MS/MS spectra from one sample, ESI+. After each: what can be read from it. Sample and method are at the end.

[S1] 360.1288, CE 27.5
[149.0234:999] "C8H5O3+";[163.0390:676] "C9H7O3+";[181.0496:268] "C9H9O4+";[151.0391:140] "C8H7O3+";[152.0425:79];[161.0596:58] "C10H9O2+";[153.0546:48] "C8H9O3+";[189.0909:48] "C12H13O2+";[137.0597:44] "C8H9O2+";[163.0749:43] "C10H11O2+"
ID: Ion formula C15H22NO9+; adduct and structure open.

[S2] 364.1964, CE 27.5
[167.1068:999] "C10H15O2+";[121.1015:284] "C9H13+";[85.0291:251] "C4H5O2+";[111.0444:173] "C6H7O2+";[149.0960:159] "C10H13O+";[93.0704:158] "C7H9+";[81.0705:103] "C6H9+";[185.1175:97] "C10H17O3+";[99.0445:95] "C5H7O2+";[67.0549:88] "C5H7+";[107.0857:79] "C8H11+";[97.0288:74] "C5H5O2+";[95.0861:72] "C7H11+";[125.0598:67] "C7H9O2+";[79.0549:65] "C6H7+";[145.0496:64] "C6H9O4+";[163.0604:63] "C6H11O5+";[107.0495:58] "C7H7O+";[83.0497:54] "C5H7O+";[127.0389:42] "C6H7O3+";[71.0500:41] "C4H7O+"
ID: Ion C16H30NO8+, likely [M+NH4]+ of C16H26O8; structure open.

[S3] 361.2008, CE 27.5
[343.1904:999] "C21H27O4+ (loss of H2O)";[241.0862:154];[273.1483:149] "C17H21O3+ (loss of C4H8O2)";[311.1639:140] "C20H23O3+ (loss of CH6O2)";[273.1124:132] "C16H17O4+ (loss of C5H12O)";[189.0910:118] "C12H13O2+";[205.1227:116] "C13H17O2+";[228.0781:116] "C14H12O3+•";[213.0910:115] "C14H13O2+";[151.0753:110] "C9H11O2+";[245.1173:107] "C15H17O3+";[344.1936:95];[361.2024:92] "C21H29O5+ (precursor)";[242.0935:79];[283.1680:77];[201.0907:74] "C13H13O2+";[219.1377:74] "C14H19O2+";[191.0704:71] "C11H11O3+";[255.1015:70];[95.0862:69] "C7H11+";[211.0757:66];[215.1064:63] "C14H15O2+"
ID: Ion formula C21H29O5+; adduct and structure open.

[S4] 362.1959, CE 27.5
[177.0911:999] "C11H13O2+";[163.0753:447] "C10H11O2+";[137.0597:382] "C8H9O2+";[131.0492:171] "C9H7O+";[221.1171:142] "C13H17O3+";[151.0755:132] "C9H11O2+";[103.0546:80] "C8H7+";[123.0445:61] "C7H7O2+";[195.1019:59] "C11H15O3+";[178.0948:45]
ID: Ion C20H28NO5+, likely [M+NH4]+ of C20H24O5; structure open.

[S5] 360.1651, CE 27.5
[123.0443:999] "C7H7O2+";[163.0753:332] "C10H11O2+";[208.0968:209] "C11H14NO3+";[191.0703:179] "C11H11O3+";[85.0291:115] "C4H5O2+";[181.0863:60] "C10H13O3+"
ID: Ion formula C16H26NO8+; adduct and structure open.

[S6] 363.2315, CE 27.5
[181.1012:999] "C14H13+";[223.1481:986] "C17H19+";[363.2317:971] "C25H31O2+ (precursor)";[195.1169:848] "C15H15+";[169.1013:607] "C13H13+";[183.1169:548] "C14H15+";[95.0861:518] "C7H11+";[207.1171:418] "C16H15+";[221.1324:382] "C17H17+";[209.1324:361] "C16H17+";[167.0856:327] "C13H11+";[155.0856:292] "C12H11+";[93.0704:291] "C7H9+";[193.1014:274] "C15H13+";[264.1870:253] "C20H24+•";[157.1013:243] "C12H13+";[249.1637:233] "C19H21+";[67.0551:232] "C5H7+";[222.1400:219] "C17H18+•";[235.1480:219] "C18H19+";[117.0702:218] "C9H9+";[81.0705:212] "C6H9+"
ID: Ion formula C25H31O2+; adduct and structure open.

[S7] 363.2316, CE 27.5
[363.2316:999] "C25H31O2+ (precursor)";[223.1480:897] "C17H19+";[181.1011:838] "C14H13+";[195.1168:806] "C15H15+";[169.1012:508] "C13H13+";[183.1169:490] "C14H15+";[95.0860:477] "C7H11+";[207.1170:375] "C16H15+";[221.1324:346] "C17H17+";[209.1324:327] "C16H17+";[155.0854:292] "C12H11+";[193.1012:265] "C15H13+";[157.1014:253] "C12H13+";[264.1874:252] "C20H24+•";[93.0705:246] "C7H9+";[167.0857:244] "C13H11+";[235.1479:231] "C18H19+";[222.1398:208] "C17H18+•";[249.1637:207] "C19H21+";[81.0706:206] "C6H9+";[67.0550:203] "C5H7+";[117.0701:202] "C9H9+"
ID: Ion formula C25H31O2+; adduct and structure open.

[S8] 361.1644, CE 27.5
[137.0598:999] "C8H9O2+";[161.0597:647] "C10H9O2+";[151.0754:548] "C9H11O2+";[189.0908:472] "C12H13O2+";[207.1020:344] "C12H15O3+";[163.0755:273] "C10H11O2+";[287.1279:229] "C17H19O4+ (loss of C3H6O2)";[91.0548:219] "C7H7+";[119.0496:161] "C8H7O+";[107.0492:143] "C7H7O+";[255.1008:141];[313.1432:125] "C19H21O4+ (loss of CH4O2)";[285.1122:124] "C17H17O4+ (loss of C3H8O2)";[227.1060:122];[161.0963:108] "C11H13O+";[175.0753:106] "C11H11O2+";[129.0699:103] "C10H9+";[195.0801:97] "C14H11O+";[122.0364:96];[149.0594:94] "C9H9O2+";[167.0853:76] "C13H11+";[253.0846:76]
ID: Ion C20H25O6+, likely [M+H]+ of C20H24O6; structure open.
Candidates, with the chance of each: Dihydrodehydrodiconiferyl alcohol, COc1cc(C2Oc3c(OC)cc(CCCO)cc3C2CO)ccc1O as [M+H]+, p=0.23 | COc1cc(C2Oc3c(OC)cc(C(O)C(C)O)cc3C2C)ccc1O as [M+H]+, p=0.05 | 4,7,9,9'-Tetrahydroxy-3,3'-dimethoxy-8-O-4'-neolignan, COc1cc(C(O)C(CO)Oc2ccc(CCCO)cc2OC)ccc1O as [M+H-H2O]+, p=0.03 | not listed, p=0.69

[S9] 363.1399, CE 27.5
[166.0500:999] "C8H8NO3+";[138.0550:719] "C7H8NO2+";[184.0606:373] "C8H10NO4+";[85.0291:139] "C4H5O2+";[67.0550:120];[95.0497:79] "C6H7O+";[201.0160:66]
ID: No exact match. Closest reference: HMBOA + O-Hex, COc1ccc2c(c1)OC(OC1OC(CO)C(O)C(O)C1O)C(=O)N2 ([M+NH4]+ 375.1398), shifted by -12.0000 (-C). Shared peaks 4, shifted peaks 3. Likely C14H19NO9, observed as [M+NH4]+. Treat the relationship as a lead only. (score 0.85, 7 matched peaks).

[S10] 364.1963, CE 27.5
[139.1117:999] "C9H15O+";[167.1067:746] "C10H15O2+";[85.0290:495] "C4H5O2+";[121.1014:426] "C9H13+";[125.0599:327] "C7H9O2+";[149.0963:314] "C10H13O+";[93.0704:211] "C7H9+";[107.0495:206] "C7H7O+";[69.0343:135] "C4H5O+";[109.0652:129] "C7H9O+";[95.0860:126] "C7H11+";[79.0549:118] "C6H7+";[81.0706:112] "C6H9+";[107.0859:110] "C8H11+";[97.0288:101] "C5H5O2+";[127.0390:99] "C6H7O3+";[145.0493:96] "C6H9O4+";[111.0444:89] "C6H7O2+";[105.0704:84] "C8H9+";[131.0855:81] "C10H11+";[97.0656:79] "C6H9O+";[69.0706:77] "C5H9+"
ID: Ion formula C16H30NO8+; adduct and structure open. Likely class: Prenol lipids.

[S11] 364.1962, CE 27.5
[93.0704:999] "C7H9+";[111.0808:747] "C7H11O+";[107.0860:550] "C8H11+";[167.1068:498] "C10H15O2+";[185.1172:449] "C10H17O3+";[121.1015:170] "C9H13+";[81.0706:151] "C6H9+";[91.0548:149] "C7H7+";[139.1116:136] "C9H15O+";[149.0961:134] "C10H13O+";[85.0291:64] "C4H5O2+";[109.0653:46];[79.0549:44] "C6H7+";[55.0187:41] "C3H3O+"
ID: [M+NH4]+ of C16H26O8. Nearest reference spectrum [(2S,3R,4S,5S,6R)-3,4,5-trihydroxy-6-(hydroxymethyl)oxan-2-yl] (2E,6E)-8-hydroxy-2,6-dimethylocta-2,6-dienoate, CC(=CCO)CCC=C(C)C(=O)OC1OC(CO)C(O)C(O)C1O; the fit is partial, so an isomer is as likely.

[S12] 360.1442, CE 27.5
[208.0970:999] "C11H14NO3+";[191.0704:604] "C11H11O3+";[123.0443:183] "C7H7O2+";[163.0755:182] "C10H11O2+";[181.0860:162] "C10H13O3+";[190.0863:136] "C11H12NO2+";[107.0496:76] "C7H7O+";[147.0444:67] "C9H7O2+";[135.0805:66] "C9H11O+";[173.0599:60] "C11H9O2+";[179.0706:55] "C10H11O3+";[121.0652:49] "C8H9O+";[209.1004:48];[165.0547:43] "C9H9O3+";[149.0597:40] "C9H9O2+"
ID: Ion formula C19H22NO6+; adduct and structure open. Likely class: Flavonoids.

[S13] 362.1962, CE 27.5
[177.0911:999] "C11H13O2+";[163.0754:486] "C10H11O2+";[137.0598:384] "C8H9O2+";[131.0492:167] "C9H7O+";[221.1172:162] "C13H17O3+";[151.0755:109] "C9H11O2+";[195.1014:83] "C11H15O3+";[123.0443:75] "C7H7O2+";[103.0547:74] "C8H7+";[178.0952:40]
ID: Ion C20H28NO5+, likely [M+NH4]+ of C20H24O5; structure open.

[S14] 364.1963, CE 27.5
[93.0704:999] "C7H9+";[167.1068:609] "C10H15O2+";[121.1014:435] "C9H13+";[149.0961:350] "C10H13O+";[302.1748:148];[91.0547:84] "C7H7+";[111.0446:63];[320.1863:63];[85.0292:60] "C4H5O2+";[81.0705:46] "C6H9+";[67.0551:45] "C5H7+";[79.0549:45] "C6H7+";[105.0706:44] "C8H9+";[107.0860:41] "C8H11+"
ID: C16H26O8, [M+NH4]+: [(2S,3R,4S,5S,6R)-3,4,5-trihydroxy-6-(hydroxymethyl)oxan-2-yl] (2E,6E)-8-hydroxy-2,6-dimethylocta-2,6-dienoate or an isomer (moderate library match). CC(=CCO)CCC=C(C)C(=O)OC1OC(CO)C(O)C(O)C1O. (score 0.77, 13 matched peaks).

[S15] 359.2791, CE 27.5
[81.0706:999] "C6H9+";[97.1017:856] "C7H13+";[95.0862:739] "C7H11+";[55.0551:623] "C4H7+";[107.0860:595] "C8H11+";[123.1171:524] "C9H15+";[109.1016:518] "C8H13+";[69.0707:515] "C5H9+";[93.0705:477] "C7H9+";[67.0550:438] "C5H7+";[149.1326:427] "C11H17+";[121.1014:375] "C9H13+";[327.1228:358];[313.1105:336];[79.0548:325] "C6H7+";[253.0873:317];[151.0393:299];[105.0702:284] "C8H9+";[143.1069:274] "C8H15O2+";[135.1167:256] "C10H15+";[119.0858:236] "C9H11+";[305.2476:220] "C20H33O2+ (loss of 3 H2O)"
ID: Ion formula C20H39O5+; adduct and structure open.

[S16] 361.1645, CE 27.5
[181.0860:999] "C10H13O3+";[189.0910:761] "C12H13O2+";[167.0706:743] "C9H11O3+";[107.0496:410] "C7H7O+";[161.0598:382] "C10H9O2+";[285.1117:347] "C17H17O4+ (loss of C3H8O2)";[129.0701:311] "C10H9+";[91.0549:281] "C7H7+";[137.0597:247] "C8H9O2+";[163.0754:244] "C10H11O2+";[151.0754:236] "C9H11O2+";[121.0651:226] "C8H9O+";[317.1391:222] "C18H21O5+ (loss of C2H4O)";[225.0906:197] "C15H13O2+";[157.0649:196] "C11H9O+";[315.1224:192] "C18H19O5+ (loss of C2H6O)";[153.0547:169] "C8H9O3+";[79.0549:166] "C6H7+";[105.0704:158] "C8H9+";[253.0857:154];[103.0550:147] "C8H7+";[257.1174:140] "C16H17O3+"
ID: Ion formula C20H25O6+; adduct and structure open.

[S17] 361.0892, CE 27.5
[147.0441:999] "C9H7O2+";[361.0895:804] "C16H18NaO8+ (precursor)";[215.0527:605] "C7H12NaO6+";[169.0261:549] "C9H6NaO2+";[119.0494:332] "C8H7O+";[91.0548:142] "C7H7+";[343.0786:118] "C16H16NaO7+ (loss of H2O)";[197.0424:89] "C7H10NaO5+";[187.0369:40] "C9H8NaO3+"
ID: Tentative: 1,3,4-trihydroxy-5-[(E)-3-(4-hydroxyphenyl)prop-2-enoyl]oxycyclohexane-1-carboxylic acid (C16H18O8, [M+Na]+), O=C(C=Cc1ccc(O)cc1)OC1CC(O)(C(=O)O)CC(O)C1O, or a close isomer. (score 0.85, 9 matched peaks).

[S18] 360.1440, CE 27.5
[208.0968:999] "C11H14NO3+";[191.0703:606] "C11H11O3+";[123.0442:318] "C7H7O2+";[360.1436:222] "C19H22NO6+ (precursor)";[163.0754:156] "C10H11O2+";[190.0862:116] "C11H12NO2+";[147.0440:87] "C9H7O2+";[179.0701:60] "C10H11O3+";[173.0600:55] "C11H9O2+";[325.1061:50];[209.1001:49];[342.1331:47] "C19H20NO5+ (loss of H2O)";[165.0549:44] "C9H9O3+";[135.0804:40] "C9H11O+"
ID: Ion C19H22NO6+, likely [M+H]+ of C19H21NO6; structure open.
Candidates for C19H21NO6 [M+H]+, with the chance of each: Oc1ccc(C2Oc3cc(O)c(C4CCCN4)c(O)c3CC2O)cc1O (in silico), p=0.12 | Oc1ccc(C2Oc3c(c(O)cc(O)c3C3CCCN3)CC2O)cc1O (in silico), p=0.03 | not listed, p=0.85

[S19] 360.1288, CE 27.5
[85.0291:999] "C4H5O2+";[181.0497:836] "C9H9O4+";[139.0390:752] "C7H7O3+";[135.0443:384] "C8H7O2+";[145.0496:384] "C6H9O4+";[97.0290:280] "C5H5O2+";[163.0392:231] "C9H7O3+";[127.0393:216] "C6H7O3+";[111.0445:211] "C6H7O2+";[69.0343:203] "C4H5O+";[208.0976:189] "C11H14NO3+";[61.0293:118] "C2H5O2+";[180.0874:118] "C6H14NO5+";[191.0697:103] "C11H11O3+";[177.0909:100] "C11H13O2+";[93.0341:91] "C6H5O+";[57.0344:84] "C3H5O+";[109.0290:83] "C6H5O2+";[81.0341:72] "C5H5O+";[91.0395:62] "C3H7O3+";[73.0292:60] "C3H5O2+";[91.0549:55] "C7H7+"
ID: Ion C15H22NO9+, likely [M+NH4]+ of C15H18O9; structure open.

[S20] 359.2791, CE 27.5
[81.0706:999] "C6H9+";[95.0862:889] "C7H11+";[93.0705:862] "C7H9+";[109.1013:609] "C8H13+";[107.0861:588] "C8H11+";[67.0552:550] "C5H7+";[121.1017:536] "C9H13+";[149.1326:482] "C11H17+";[91.0548:407] "C7H7+";[105.0704:397] "C8H9+";[79.0549:374] "C6H7+";[69.0706:365] "C5H9+";[55.0550:358] "C4H7+";[133.1015:353] "C10H13+";[123.1173:338] "C9H15+";[119.0859:332] "C9H11+";[135.1172:317] "C10H15+";[83.0861:231] "C6H11+";[159.1176:209] "C12H15+";[145.1011:206] "C11H13+";[97.1016:200] "C7H13+";[159.0805:195] "C11H11O+"
ID: Ion formula C20H39O5+; adduct and structure open.

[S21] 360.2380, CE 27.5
[97.0653:999] "C6H9O+";[69.0707:942] "C5H9+";[81.0706:709] "C6H9+";[67.0551:661] "C5H7+";[79.0549:661] "C6H7+";[91.0548:532] "C7H7+";[71.0500:498] "C4H7O+";[115.0757:419] "C6H11O2+";[93.0706:404] "C7H9+";[55.0551:336] "C4H7+";[105.0701:320] "C8H9+";[69.0986:251];[95.0861:246] "C7H11+";[69.1029:238];[119.0858:218] "C9H11+";[81.0340:215] "C5H5O+";[107.0859:200] "C8H11+";[95.0498:167] "C6H7O+";[194.1303:161] "C12H18O2+•";[83.0498:157] "C5H7O+";[69.0343:154] "C4H5O+";[109.0649:152] "C7H9O+"
ID: Ion C18H34NO6+, likely [M+NH4]+ of C18H30O6; structure open.

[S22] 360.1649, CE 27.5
[123.0442:999] "C7H7O2+";[208.0968:308] "C11H14NO3+";[163.0754:284] "C10H11O2+";[191.0702:189] "C11H11O3+";[181.0860:62] "C10H13O3+";[85.0290:56] "C4H5O2+"
ID: Ion formula C16H26NO8+; adduct and structure open.

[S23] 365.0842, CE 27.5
[203.0314:999] "C9H8NaO4+";[365.0843:223] "C15H18NaO9+ (precursor)";[185.0422:57] "C6H10NaO5+"
ID: Ion C15H18NaO9+, likely [M+Na]+ of C15H18O9; structure open. Likely class: Organooxygen compounds.

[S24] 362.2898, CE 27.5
[256.2636:999] "C16H34NO+";[88.0763:589];[70.0660:451];[71.0500:368] "C4H7O+";[102.0919:296];[173.1176:280] "C9H17O3+";[67.0551:265] "C5H7+";[81.0706:242] "C6H9+";[69.0273:227];[155.1434:224] "C10H19O+";[132.1021:200];[57.0708:177] "C4H9+";[109.1018:141] "C8H13+";[71.0864:103] "C5H11+";[55.0551:89] "C4H7+";[123.1173:83] "C9H15+";[277.2170:79] "C18H29O2+ (loss of CH11NO3)";[189.1122:78] "C9H17O4+";[114.0919:70];[79.0550:69] "C6H7+";[344.3189:69];[97.1015:63] "C7H13+"
ID: Ion formula C19H40NO5+; adduct and structure open.

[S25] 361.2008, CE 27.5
[325.1798:999] "C21H25O3+ (loss of 2 H2O)";[187.1118:866] "C13H15O+";[159.0803:566] "C11H11O+";[109.0651:556] "C7H9O+";[171.1168:527] "C13H15+";[343.1901:526] "C21H27O4+ (loss of H2O)";[81.0344:514] "C5H5O+";[243.1383:487] "C16H19O2+";[145.1012:466] "C11H13+";[143.0855:443] "C11H11+";[157.1012:414] "C12H13+";[81.0705:405] "C6H9+";[307.1686:390];[197.1326:389] "C15H17+";[105.0703:383] "C8H9+";[169.1013:383] "C13H13+";[91.0548:376] "C7H7+";[119.0859:323] "C9H11+";[93.0704:321] "C7H9+";[53.0395:311] "C4H5+";[79.0549:296] "C6H7+";[227.1429:294] "C16H19O+"
ID: Ion formula C21H29O5+; adduct and structure open.

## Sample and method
Organism listed for the study: Schisandra chinensis
Acquired on: Q Exactive
Project: Reference metabolome of Schisandra chinensis, several tissues, redundant spectra removed
